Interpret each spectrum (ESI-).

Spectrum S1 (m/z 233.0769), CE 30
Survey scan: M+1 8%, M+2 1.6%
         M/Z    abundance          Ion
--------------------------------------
     71.0122           13    C3H3O2-
     71.0234            5   C2H3N2O-
     73.0391           39   C2H5N2O-
     74.0232           10   C2H4NO2-
     88.0387           37   C3H6NO2-
    100.9243            5
    115.0021           41    C4H3O4-
    115.9192            4
    117.0653           30  C4H9N2O2-
    118.0493           44   C4H8NO3-
    145.0602           84  C5H9N2O3-
    176.9406            6
    187.9335            4
    188.9415            6
    189.0866            5 C7H13N2O4-
    214.9131           11
    215.0659            4 C8H11N2O5-
    233.0767          100 C8H13N2O6- precursor
The ion is C8H13N2O6-. Likely class: Carboxylic acids and derivatives. RT 554 s.

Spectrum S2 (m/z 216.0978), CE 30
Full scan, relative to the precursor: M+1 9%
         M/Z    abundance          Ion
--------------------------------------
     87.0547           46   C3H7N2O-
    127.0497           32  C5H7N2O2-
    127.0865            5
    145.0606           14  C5H9N2O3-
    154.0971           96  C7H12N3O-
    172.1080            7 C7H14N3O2-
    180.0774           15
    198.0870           82 C8H12N3O3-
    216.0978          100 C8H14N3O4- precursor
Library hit: Alanyl-l-glutamine; C8H15N3O4; [M-H]-; CC(N)C(=O)NC(CCC(N)=O)C(=O)O. RT 550 s.

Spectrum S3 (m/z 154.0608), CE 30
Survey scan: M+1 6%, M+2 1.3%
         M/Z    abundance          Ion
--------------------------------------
     72.0075            2   C2H2NO2-
     80.0365            2
     81.0443            3 C4H5N2- (piece *Cc1cnc[nH]1)
     93.0442           33    C5H5N2-
     98.9640            2
    108.0558            4    C5H6N3-
    110.0709           10    C5H8N3-
    136.0505            4   C6H6N3O-
    137.0340           36  C6H5N2O2-
    154.0607          100 C6H8N3O2- precursor
Putatively histidine (C6H9N3O2, [M-H]-): NC(Cc1cnc[nH]1)C(=O)O. Class: Organic acids and derivatives / Carboxylic acids and derivatives. RT 573 s.

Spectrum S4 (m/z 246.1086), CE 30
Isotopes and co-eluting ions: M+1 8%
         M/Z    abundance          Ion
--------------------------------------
     70.0282            6    C3H4NO-
     74.0231           67   C2H4NO2-
     87.0550            4   C3H7N2O-
    127.0499            9  C5H7N2O2-
    140.0811           20  C6H10N3O-
    141.0647           18  C6H9N2O2-
    202.0821          100 C7H12N3O4-
    246.1083           38 C9H16N3O5- precursor
Likely formula C9H17N3O5 ([M-H]-, ion C9H16N3O5-). Likely class: Carboxylic acids and derivatives. RT 550 s.

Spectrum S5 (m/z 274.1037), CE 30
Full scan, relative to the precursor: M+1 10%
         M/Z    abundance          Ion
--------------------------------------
     50.0026            4       C3N-
     84.0441            5    C4H6NO-
     91.0488            4
    102.0543           19   C4H8NO2-
    127.0505           30  C5H7N2O2-
    128.0338           79   C5H6NO3-
    145.0604           94  C5H9N2O3-
    146.0439            5   C5H8NO4-
    177.9011           27
    194.0917            4 C9H12N3O2-
    230.1129           15 C9H16N3O4-
    256.0905           26 C10H14N3O5-
    268.2768            4
    274.1036          100 C10H16N3O6- precursor
The ion is C10H16N3O6-. Likely class: Carboxylic acids and derivatives. RT 559 s.

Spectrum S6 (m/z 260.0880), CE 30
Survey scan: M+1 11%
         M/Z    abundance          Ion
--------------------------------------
     88.0391           11   C3H6NO2-
    113.0336           11  C4H5N2O2-
    115.0020           10    C4H3O4-
    127.0495           28  C5H7N2O2-
    128.0339           36   C5H6NO3-
    131.0444           14  C4H7N2O3-
    144.0765           31 C5H10N3O2-
    145.0605           34  C5H9N2O3-
    147.8766            6
    225.0505          100  C9H9N2O5-
    229.2077            6
    242.0779           34
    260.0876           69 C9H14N3O6- precursor
Likely formula C9H15N3O6 ([M-H]-, ion C9H14N3O6-). Likely class: Carboxylic acids and derivatives. RT 568 s.
Candidates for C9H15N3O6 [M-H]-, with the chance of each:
  aspartylglutamine, NC(=O)CCC(NC(=O)C(N)CC(=O)O)C(=O)O 0.07
  Asn-Glu, NC(=O)CC(N)C(=O)NC(CCC(=O)O)C(=O)O 0.04
  other 0.89

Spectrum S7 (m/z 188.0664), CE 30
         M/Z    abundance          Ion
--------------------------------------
     58.0283            4    C2H4NO-
     74.0232          100   C2H4NO2-
     84.9371            8
     85.0392           27   C3H5N2O-
     87.0547           14   C3H7N2O-
     98.0231           13   C4H4NO2-
     99.9242           85
    100.9321            7
    113.0342           52  C4H5N2O2-
    115.9191           52
    116.9265           34
    127.0496           17  C5H7N2O2-
    129.9348           17
    142.9429            5
    144.0763            4 C5H10N3O2-
    154.0133           18
    171.0397           35  C6H7N2O4-
    175.9417           11
    188.0665           14 C6H10N3O4- precursor
Likely formula C6H11N3O4 ([M-H]-, ion C6H10N3O4-). Likely class: Carboxylic acids and derivatives. RT 561 s.
Candidates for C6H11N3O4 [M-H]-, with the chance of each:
  Asn-Gly, NC(=O)CC(N)C(=O)NCC(=O)O 0.45
  Gly-Gly-Gly, NCC(=O)NCC(=O)NCC(=O)O 0.11
  other 0.44

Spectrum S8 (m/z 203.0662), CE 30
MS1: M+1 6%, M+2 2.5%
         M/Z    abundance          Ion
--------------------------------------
     73.0392            5   C2H5N2O-
     74.0232           71   C2H4NO2-
     88.0389           54   C3H6NO2-
    102.0546            7   C4H8NO2-
    113.0340           21  C4H5N2O2-
    115.0862           21  C5H11N2O-
    128.0339           29   C5H6NO3-
    141.0654           79  C6H9N2O2-
    159.0765           21 C6H11N2O3-
    168.0291           25   C7H6NO4-
    185.0555          100  C7H9N2O4-
    203.0661           20 C7H11N2O5- precursor
Likely formula C7H12N2O5 ([M-H]-, ion C7H11N2O5-). Likely class: Carboxylic acids and derivatives. RT 557 s.
Candidates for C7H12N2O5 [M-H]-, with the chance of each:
  aspartylalanine, CC(NC(=O)C(N)CC(=O)O)C(=O)O 0.06
  NC(CCC(=O)O)C(=O)NCC(=O)O 0.05
  glycyl-glutamate, NCC(=O)NC(CCC(=O)O)C(=O)O 0.04
  other 0.85

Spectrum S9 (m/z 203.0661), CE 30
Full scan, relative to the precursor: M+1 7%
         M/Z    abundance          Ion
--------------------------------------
     71.0122            8    C3H3O2-
     87.0548          100   C3H7N2O-
     88.0388           90   C3H6NO2-
    110.0995            7
    115.0023           38    C4H3O4-
    156.8756            8
    159.0766           56 C6H11N2O3-
    185.0565            9
    203.0672           48 C7H11N2O5- precursor
The ion is C7H11N2O5-. RT 547 s.

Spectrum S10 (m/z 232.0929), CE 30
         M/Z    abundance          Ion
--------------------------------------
     73.0392           30   C2H5N2O-
     74.0232            3   C2H4NO2-
     84.9371            9
     99.9243           45
    100.9322           12
    115.9191           31
    116.9269           25
    127.0496           29  C5H7N2O2-
    128.0340            9   C5H6NO3-
    129.9351           12
    140.0814           69  C6H10N3O-
    142.9430            4
    143.9505            7
    144.9222           12
    145.0601           35  C5H9N2O3-
    157.9297           15
    158.0921           36 C6H12N3O2-
    175.9402           32
    184.0715           74 C7H10N3O3-
    186.9328           22
    187.9404           32
    202.0820           59 C7H12N3O4-
    214.0819           21 C8H12N3O4-
    232.0928          100 C8H14N3O5- precursor
Likely formula C8H15N3O5 ([M-H]-, ion C8H14N3O5-). Likely class: Carboxylic acids and derivatives. RT 571 s.
Candidates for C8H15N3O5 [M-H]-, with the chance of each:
  Ser-Gln, NC(=O)CCC(NC(=O)C(N)CO)C(=O)O 0.48
  other 0.52

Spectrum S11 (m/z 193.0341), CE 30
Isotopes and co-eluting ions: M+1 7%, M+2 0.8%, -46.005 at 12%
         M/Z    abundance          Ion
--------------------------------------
     59.0123           78    C2H3O2-
     71.0122           41    C3H3O2-
     72.9915          100     C2HO3-
     73.0279           12    C3H5O2-
     85.0281           51    C4H5O2-
     88.0944            7
     89.0227            8    C3H5O3-
     90.9319           30
    101.0228           18    C4H5O3-
    103.0023           14    C3H3O4-
    106.0519            7
    113.0228           69    C5H5O3-
    131.0332            8    C5H7O4-
The ion is C6H9O7-. Likely class: Organooxygen compounds. RT 555 s.

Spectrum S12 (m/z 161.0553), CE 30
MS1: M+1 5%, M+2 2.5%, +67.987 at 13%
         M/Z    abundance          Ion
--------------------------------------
     59.0123            8
     73.0279           18
     74.0232           43 C2H4NO2- glycinate
     85.0391            4   C3H5N2O-
     87.0549           23   C3H7N2O-
    116.9273            5
    131.0446          100  C4H7N2O3-
    161.0557           15 C5H9N2O4- precursor
Neutral formula C5H10N2O4 ([M-H]-); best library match Serylglycine, SMILES NC(CO)C(=O)NCC(=O)O. Belongs to Organic acids and derivatives > Carboxylic acids and derivatives. RT 557 s.

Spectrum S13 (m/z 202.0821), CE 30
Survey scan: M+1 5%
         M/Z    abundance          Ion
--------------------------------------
     58.0282           13    C2H4NO-
     70.0284           20    C3H4NO-
     74.0232          100   C2H4NO2-
     85.0391            5   C3H5N2O-
     87.0549           15   C3H7N2O-
     99.0549            6   C4H7N2O-
    127.0498           12  C5H7N2O2-
    140.0814           31  C6H10N3O-
    141.0654           26  C6H9N2O2-
    158.0920            4 C6H12N3O2-
    185.0553           14  C7H9N2O4-
    202.0822           60 C7H12N3O4- precursor
The ion is C7H12N3O4-. Likely class: Carboxylic acids and derivatives. RT 554 s.

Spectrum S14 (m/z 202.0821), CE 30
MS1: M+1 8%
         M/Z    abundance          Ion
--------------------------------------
     73.0392           57   C2H5N2O-
    127.0496           49  C5H7N2O2-
    128.0338            5 C5H6NO3- (piece *C(CCC(=N)O)C(=O)O)
    140.0814          100  C6H10N3O-
    145.0603           33 C5H9N2O3- (piece *CC(N=C(O)CN)C(=O)O)
    158.0924           18 C6H12N3O2-
    184.0714           65 C7H10N3O3-
    202.0821           75 C7H12N3O4- precursor
Putatively Glycyl-L-glutamine (C7H13N3O4, [M-H]-): N=C(O)CCC(N=C(O)CN)C(=O)O. (Organic acids and derivatives / Carboxylic acids and derivatives). RT 564 s.

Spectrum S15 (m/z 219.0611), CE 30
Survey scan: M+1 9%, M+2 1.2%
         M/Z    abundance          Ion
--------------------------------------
     71.0122           12    C3H3O2-
     73.0389           14   C2H5N2O-
     88.0387           18   C3H6NO2-
    103.0496           56  C3H7N2O2-
    104.0340           69   C3H6NO3-
    115.0022           43    C4H3O4-
    145.0605           76  C5H9N2O3-
    175.0716            9 C6H11N2O4-
    189.8852            7
    191.0054           12
    201.1811           11
    219.0607          100 C7H11N2O6- precursor
The ion is C7H11N2O6-. Likely class: Carboxylic acids and derivatives. RT 572 s.

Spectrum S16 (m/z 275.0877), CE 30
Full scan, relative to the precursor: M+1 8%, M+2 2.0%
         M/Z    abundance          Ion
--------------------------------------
    102.0547           10   C4H8NO2-
    125.0134            4
    127.0494            8  C5H7N2O2-
    128.0336          100   C5H6NO3-
    128.8782            5
    146.0445           62   C5H8NO4-
    155.1249            5
    199.7840            9
    239.0650            9 C10H11N2O5-
    257.0760           17 C10H13N2O6-
    275.0875           40 C10H15N2O7- precursor
The ion is C10H15N2O7-. Likely class: Carboxylic acids and derivatives. RT 563 s.

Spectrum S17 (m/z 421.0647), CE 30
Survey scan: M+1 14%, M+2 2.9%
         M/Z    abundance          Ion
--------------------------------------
     59.0492            1     C3H7O-
     96.9584           17      HO4S-
    134.9357            1
    200.8159            1
    212.0124            1
    241.0014           14   C6H9O8S-
    269.1989            1
    279.0814            1
    294.3112            1
    301.0215            6 C8H13O10S-
    361.0445           11
    421.0643          100 C12H21O14S- precursor
The ion is C12H21O14S-. RT 556 s.

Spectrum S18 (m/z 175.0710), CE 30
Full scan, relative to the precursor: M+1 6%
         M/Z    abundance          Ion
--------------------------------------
     74.0232           53   C2H4NO2-
     85.0392           11   C3H5N2O-
     87.0548           42   C3H7N2O-
    113.0344           11  C4H5N2O2-
    131.0446          100  C4H7N2O3-
    146.9597           18
    175.0709           14 C6H11N2O4- precursor
Likely formula C6H12N2O4 ([M-H]-, ion C6H11N2O4-). Likely class: Carboxylic acids and derivatives. RT 545 s.
Candidates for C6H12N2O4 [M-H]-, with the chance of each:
  H-Thr-Gly-OH, CC(O)C(N)C(=O)NCC(=O)O 0.49
  Glycyl-dl-threonine, CC(O)C(NC(=O)CN)C(=O)O 0.23
  other 0.28

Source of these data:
Organism: Homo sapiens
Acquired on: Thermo Q Exactive Plus Orbitrap
Preparation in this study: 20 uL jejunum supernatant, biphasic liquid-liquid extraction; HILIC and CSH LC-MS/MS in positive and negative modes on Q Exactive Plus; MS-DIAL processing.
Method: HILIC, negative mode
Time: time point 20
Material: jejunum lumen supernatant
Run details: factor: Time point 20
Project: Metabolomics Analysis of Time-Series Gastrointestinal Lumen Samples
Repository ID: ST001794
